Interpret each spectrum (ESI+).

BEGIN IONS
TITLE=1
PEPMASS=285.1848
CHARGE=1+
81.070 23 C6H9+
86.096 20
95.086 29 C7H11+
121.065 33 C8H9O+
131.087 21
143.085 21 C11H11+
145.101 28 C11H13+
169.104 22
173.096 37 C12H13O+
183.118 17 C14H15+
185.097 17 C13H13O+
187.112 100 C13H15O+
197.099 18
199.115 16
209.132 19 C16H17+
211.112 38 C15H15O+
213.127 35 C15H17O+
225.128 21 C16H17O+
267.174 84 C19H23O+
268.177 23
269.189 16
285.184 39 C19H25O2+ precursor
END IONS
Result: Level 4: C19H25O2+. Eluted at 2.8 min.

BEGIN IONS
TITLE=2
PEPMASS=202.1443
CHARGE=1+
55.055 4
56.965 3
57.070 22 C4H9+
69.070 3
71.049 9 C4H7O+
72.081 100 C4H10N+
73.084 5
84.045 3
85.065 21 C5H9O+
86.096 84 C5H12N+
87.100 5
97.101 3
118.086 60 C5H12NO2+
119.091 3
126.055 5
132.102 30 C6H14NO2+
138.055 3
156.138 13 C9H18NO+
168.037 3
171.074 3
180.080 5
189.085 3
END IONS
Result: Likely formula C10H19NO3 ([M+H]+, ion C10H20NO3+). Class: Carboxylic acids and derivatives. Confidence 0.98. Eluted at 2.9 min.

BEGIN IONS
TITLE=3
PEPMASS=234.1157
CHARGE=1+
56.050 23 C3H6N+
56.965 7
57.070 20 C4H9+
81.071 5 C6H9+
85.065 20 C5H9O+
88.023 5 C3H6NS+
102.056 5
104.053 100 C4H10NS+
119.087 4
133.032 40 C5H9O2S+
140.109 11
150.058 98 C5H12NO2S+
151.062 6
175.078 15 C8H15O2S+
180.083 4 C10H14NS+
186.113 28 C9H16NO3+
188.110 6 C9H18NOS+
189.090 5
201.115 10
202.078 5
211.080 17
216.138 19
END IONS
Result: Likely formula C10H19NO3S ([M+H]+, ion C10H20NO3S+). Class: Carboxylic acids and derivatives. Confidence 0.97. Eluted at 2.9 min.

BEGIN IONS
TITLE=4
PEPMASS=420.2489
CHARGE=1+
70.066 8 C4H8N+
72.081 44 C4H10N+
83.086 9 C6H11+
86.096 20 C5H12N+
108.081 13 C7H10N+
120.081 7 C8H10N+
126.022 15
126.091 12 C7H12NO+
150.093 10
168.102 41 C9H14NO2+
180.102 38 C10H14NO2+
194.105 31 C10H14N2O2+•
249.160 35 C14H21N2O2+
250.167 8 C14H22N2O2+•
277.154 24 C15H21N2O3+
295.164 45 C15H23N2O4+
296.171 8 C15H24N2O4+•
303.169 11 C17H23N2O3+
321.181 20 C17H25N2O4+
374.244 8 C21H32N3O3+
379.211 7 C19H29N3O5+•
420.249 100 C22H34N3O5+ precursor
END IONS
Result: Composition C22H34N3O5+; not identified further. Confidence 0.98. Eluted at 3.0 min.

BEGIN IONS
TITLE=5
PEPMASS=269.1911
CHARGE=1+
81.070 30 C6H9+
93.070 26 C7H9+
95.086 54 C7H11+
105.070 24 C8H9+
107.086 22 C8H11+
109.101 62 C8H13+
119.087 45
121.103 23
131.086 31 C10H11+
145.103 41
147.082 31
157.101 23 C12H13+
169.101 39 C13H13+
171.117 38 C13H15+
187.115 38
195.118 32 C15H15+
197.133 23 C15H17+
211.152 27
225.164 63 C17H21+
251.179 33 C19H23+
253.196 23
269.190 100 C19H25O+ precursor
END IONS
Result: Composition C19H25O+; not identified further. Confidence 1.00. Eluted at 3.0 min.

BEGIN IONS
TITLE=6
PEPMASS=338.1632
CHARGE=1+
81.070 23 C6H9+
83.086 24 C6H11+
93.070 17 C7H9+
95.087 16 C7H11+
107.086 17 C8H11+
109.101 15 C8H13+
124.076 17 C7H10NO+
126.022 100 C2H8NO3S+
126.092 35 C7H12NO+
133.103 14
135.119 14
149.134 20
159.117 19 C12H15+
164.073 55 C6H14NO2S+
177.130 20 C9H21OS+
182.081 46 C9H12NO3+
187.148 18
209.133 19
215.144 14
274.152 14
302.141 85 C14H24NO4S+
320.152 33 C14H26NO5S+
END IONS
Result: Likely formula C14H27NO6S ([M+H]+, ion C14H28NO6S+). Confidence 0.90. Eluted at 3.0 min.
Ranked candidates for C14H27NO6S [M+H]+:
O=C(O)CCCCCCCCCCC(=O)NCCS(=O)(=O)O (in silico) 18%
other 82%

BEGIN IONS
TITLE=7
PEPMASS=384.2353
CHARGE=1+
70.066 19
86.097 39
107.086 31 C8H11+
126.022 21
131.086 31 C10H11+
145.101 18 C11H13+
165.093 31
167.107 32 C10H15O2+
180.102 100 C10H14NO2+
199.149 27 C15H19+
229.157 20
239.180 19 C18H23+
245.158 19
261.153 17
267.175 18 C19H23O+
275.168 19
285.184 40 C19H25O2+
303.172 22
303.199 32
315.195 19
331.196 26
349.208 22
END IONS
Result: Composition C20H34NO6+; not identified further. Confidence 0.98. Eluted at 3.1 min.

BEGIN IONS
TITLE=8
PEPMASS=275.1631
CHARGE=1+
81.070 11 C6H9+
95.085 21 C7H11+
97.065 7 C6H9O+
105.070 9 C8H9+
107.049 31 C7H7O+
107.086 9 C8H11+
109.103 17
119.087 8
121.065 10 C8H9O+
121.103 14
133.065 17 C9H9O+
133.101 7 C10H13+
145.103 8
147.081 62 C10H11O+
159.080 14 C11H11O+
171.117 7 C13H15+
173.096 17 C12H13O+
211.148 9 C16H19+
213.164 8 C16H21+
229.159 43 C16H21O+
230.162 8
275.164 100 C17H23O3+ precursor
END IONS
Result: Composition C17H23O3+; not identified further. Class: Prenol lipids. Confidence 1.00. Eluted at 3.2 min.

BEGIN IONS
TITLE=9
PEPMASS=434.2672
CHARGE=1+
70.065 9 C4H8N+
81.070 15 C6H9+
83.086 12 C6H11+
86.096 100 C5H12N+
95.087 11 C7H11+
99.081 11 C6H11O+
107.086 12 C8H11+
108.082 11 C7H10N+
109.101 17 C8H13+
120.082 9
126.022 12
126.092 11 C7H12NO+
132.102 17 C6H14NO2+
168.102 32 C9H14NO2+
180.102 55 C10H14NO2+
194.105 25 C10H14N2O2+•
263.175 24 C15H23N2O2+
291.170 22 C16H23N2O3+
303.175 10 C22H23O+
309.179 31 C16H25N2O4+
321.181 15 C17H25N2O4+
434.265 73 C23H36N3O5+ precursor
END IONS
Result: Composition C23H36N3O5+; not identified further. Confidence 0.93. Eluted at 3.2 min.

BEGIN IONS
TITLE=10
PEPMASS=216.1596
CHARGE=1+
56.965 6
57.070 13 C4H9+
69.071 3
72.082 4
81.070 3
85.065 14 C5H9O+
86.096 100 C5H12N+
87.101 6
118.088 3
132.102 43 C6H14NO2+
133.106 3
145.103 2
170.154 8 C10H20NO+
172.085 2
188.110 2
END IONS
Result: Likely formula C11H21NO3 ([M+H]+, ion C11H22NO3+). Class: Carboxylic acids and derivatives. Confidence 0.98. Eluted at 3.4 min.
Ranked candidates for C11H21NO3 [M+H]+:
4-methyl-2-(3-methylbutanoylamino)pentanoic acid, CC(C)CC(=O)NC(CC(C)C)C(=O)O (in silico) 5%
4-methyl-2-(2-methylbutanoylamino)pentanoic acid, CCC(C)C(=O)NC(CC(C)C)C(=O)O 5%
other 90%

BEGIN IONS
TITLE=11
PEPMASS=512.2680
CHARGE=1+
95.086 7 C7H11+
105.070 8 C8H9+
107.086 7 C8H11+
126.022 100 C2H8NO3S+
133.101 7 C10H13+
145.101 7 C11H13+
147.117 8 C11H15+
157.101 6 C12H13+
159.117 7 C12H15+
175.112 6 C12H15O+
208.064 14 C7H14NO4S+
323.236 8
333.220 6 C24H29O+
335.236 8
351.232 9 C24H31O2+
353.247 10
369.242 8
387.253 13
448.252 7
476.246 7
478.262 10
494.258 6
END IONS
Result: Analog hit: taurohyocholic acid | CC(CCC(=O)NCCS(=O)(=O)O)C1CCC2C3C(O)C(O)C4CC(O)CCC4(C)C3CCC12C | [M+H-H2O]+ | delta +13.9793 | +O -H2. Ion formula C26H42NO7S+. Treat the relationship as a lead only. Eluted at 3.4 min.

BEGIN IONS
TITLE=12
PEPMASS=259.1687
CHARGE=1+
69.071 10 C5H9+
81.070 43 C6H9+
91.054 23 C7H7+
93.071 10 C7H9+
95.086 14 C7H11+
105.070 23 C8H9+
109.101 24 C8H13+
117.071 17
119.086 13 C9H11+
131.086 54 C10H11+
143.086 21 C11H11+
145.103 11
147.119 15
157.101 55 C12H13+
159.119 11
171.117 11 C13H15+
213.164 100 C16H21+
214.168 18
215.180 13 C16H23+
241.162 10
241.200 10
259.169 89 C17H23O2+ precursor
END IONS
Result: Composition C17H23O2+; not identified further. Confidence 1.00. Eluted at 3.6 min.
Ranked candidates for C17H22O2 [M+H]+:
CC1(C(=O)O)CCCC2(C)c3ccccc3CCC12 14%
other 86%

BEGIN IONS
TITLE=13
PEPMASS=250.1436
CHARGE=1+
57.070 10 C4H9+
81.070 2
85.065 8 C5H9O+
86.096 1 C5H12N+
95.085 1
120.081 100 C8H10N+
121.084 9
131.049 2 C9H7O+
149.060 2 C9H9O2+
162.091 2
166.086 63 C9H12NO2+
167.090 8
176.107 4
181.102 1
189.115 2
195.117 3
204.138 50 C13H18NO+
205.142 8
209.132 9
232.133 17
233.136 4
234.095 1
END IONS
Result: Tentative: 2-pentanamido-3-phenylpropanoic acid (C14H19NO3, [M+H]+), C(=O)(CCCC)NC(Cc1ccccc1)C(=O)O, or a close isomer. Eluted at 3.6 min.

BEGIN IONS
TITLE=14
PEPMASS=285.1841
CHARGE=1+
59.050 3
69.070 23 C5H9+
95.085 3
107.086 4
109.101 3
131.086 4
133.101 3
143.086 4
145.101 5 C11H13+
157.101 4
171.082 3
171.117 100 C13H15+
172.120 15
185.097 3
185.132 3
189.128 18 C13H17O+
190.131 3
201.128 3
215.143 10 C15H19O+
239.179 5 C18H23+
267.174 4 C19H23O+
285.184 16 C19H25O2+ precursor
END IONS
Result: Composition C19H25O2+; not identified further. Confidence 0.99. Eluted at 3.7 min.

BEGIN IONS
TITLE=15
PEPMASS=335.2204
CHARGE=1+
81.070 17 C6H9+
91.054 27 C7H7+
93.070 16 C7H9+
95.086 24 C7H11+
107.086 16 C8H11+
109.101 20 C8H13+
121.101 18 C9H13+
133.101 16 C10H13+
145.101 18 C11H13+
147.117 20 C11H15+
159.117 15 C12H15+
173.133 21 C13H17+
185.133 74 C14H17+
197.133 28
211.148 15
231.138 18
243.138 19
253.195 48 C19H25+
271.205 100 C19H27O+
272.209 28
289.216 43 C19H29O2+
317.217 28
END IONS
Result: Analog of 7beta,18-Dihydroxykaurenolide (C=C1CC23CC1CCC2C1(C)CCCC2(CO)C(=O)OC(C21)C3O); mass difference +2.0157, +H2. Likely C20H30O4, observed as [M+H]+. The formula is firmer than the structure. Eluted at 3.8 min.

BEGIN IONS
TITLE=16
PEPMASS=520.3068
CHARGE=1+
81.070 25 C6H9+
84.081 24 C5H10N+
95.086 37 C7H11+
107.087 20
109.101 26 C8H13+
121.101 23 C9H13+
126.022 100 C2H8NO3S+
129.102 25
130.087 18 C6H12NO2+
145.101 20 C11H13+
147.116 27 C11H15+
148.004 30
159.117 32 C12H15+
161.133 28 C12H17+
173.133 19 C13H17+
211.148 19 C16H19+
213.164 19 C16H21+
253.195 30 C19H25+
269.190 21 C19H25O+
377.284 24 C27H37O+
395.296 20
504.316 23
END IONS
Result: Precursor ion composition C29H46NO5S+; no structure assigned. Eluted at 3.9 min.

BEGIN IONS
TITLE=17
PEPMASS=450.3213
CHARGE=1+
81.070 77 C6H9+
95.086 57 C7H11+
97.065 54 C6H9O+
99.081 55 C6H11O+
107.086 47 C8H11+
109.101 47 C8H13+
119.087 38
121.101 40 C9H13+
125.097 34 C8H13O+
126.024 38
131.086 35 C10H11+
133.101 41 C10H13+
145.101 52 C11H13+
147.117 40 C11H15+
159.117 60 C12H15+
253.195 89
271.205 100 C19H27O+
355.263 31 C24H35O2+
379.300 40
381.317 43
397.312 40
414.317 31
END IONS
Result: Composition C26H44NO5+; not identified further. Confidence 0.99. Eluted at 3.9 min.

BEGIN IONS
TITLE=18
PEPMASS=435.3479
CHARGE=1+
81.070 37 C6H9+
93.070 16 C7H9+
95.086 32 C7H11+
99.080 22 C6H11O+
107.086 26 C8H11+
109.101 35 C8H13+
119.086 20 C9H11+
121.103 18
135.117 20 C10H15+
145.101 31 C11H13+
147.117 21 C11H15+
159.119 30
161.135 22
173.135 20
199.148 20 C15H19+
213.164 21 C16H21+
253.195 22
255.215 24
381.315 35 C27H41O+
399.326 100 C27H43O2+
400.329 33
417.337 50 C27H45O3+
END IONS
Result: Composition C27H47O4+; not identified further. Class: Steroids and steroid derivatives. Confidence 1.00. Eluted at 3.9 min.

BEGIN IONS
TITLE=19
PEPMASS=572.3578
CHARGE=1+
81.070 3
95.085 4
123.044 4
126.022 6
136.076 60 C8H10NO+
137.079 6
145.101 3
147.044 3
147.117 3
159.117 4 C12H15+
161.132 4 C12H17+
165.055 44 C9H9O3+
166.058 5
182.081 100 C9H12NO3+
183.085 10
319.241 5 C24H31+
337.252 6 C24H33O+
355.263 3
518.315 3
520.309 4 C32H42NO5+
536.338 7 C33H46NO5+
537.342 3
END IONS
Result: Likely formula C33H49NO7 ([M+H]+, ion C33H50NO7+). Class: Steroids and steroid derivatives. Confidence 0.98. Eluted at 3.9 min.

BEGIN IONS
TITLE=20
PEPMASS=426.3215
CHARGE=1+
81.070 10 C6H9+
95.085 9 C7H11+
107.086 7 C8H11+
121.101 7 C9H13+
133.101 8 C10H13+
135.117 7 C10H15+
136.112 37
145.101 9 C11H13+
147.117 11 C11H15+
159.117 23 C12H15+
161.132 14 C12H17+
165.091 8 C10H13O2+
173.133 10 C13H17+
213.164 8 C16H21+
257.165 8
259.181 11
303.169 13
337.252 20 C24H33O+
355.263 100 C24H35O2+
356.266 32
373.273 37 C24H37O3+
374.277 12
END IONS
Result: Composition C24H44NO5+; not identified further. Class: Steroids and steroid derivatives. Confidence 1.00. Eluted at 4.0 min.

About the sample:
Species: Mus musculus
Mass spectrometer: Q-Exactive
Preparation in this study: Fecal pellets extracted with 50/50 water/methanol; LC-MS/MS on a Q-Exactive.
Dose: 8 weeks
Material: feces
Genotype: LDLR knockout
Setting: In chamber
Medium: high-fat diet
Cage: 2
Treatment: intermittent hypoxia (IHH)
Time: collection 7
Extract: 50/50 water/methanol
Latitude and longitude as deposited: 32.84 N, 117.26 W
Data set: Mouse Fecal Metabolites
MassIVE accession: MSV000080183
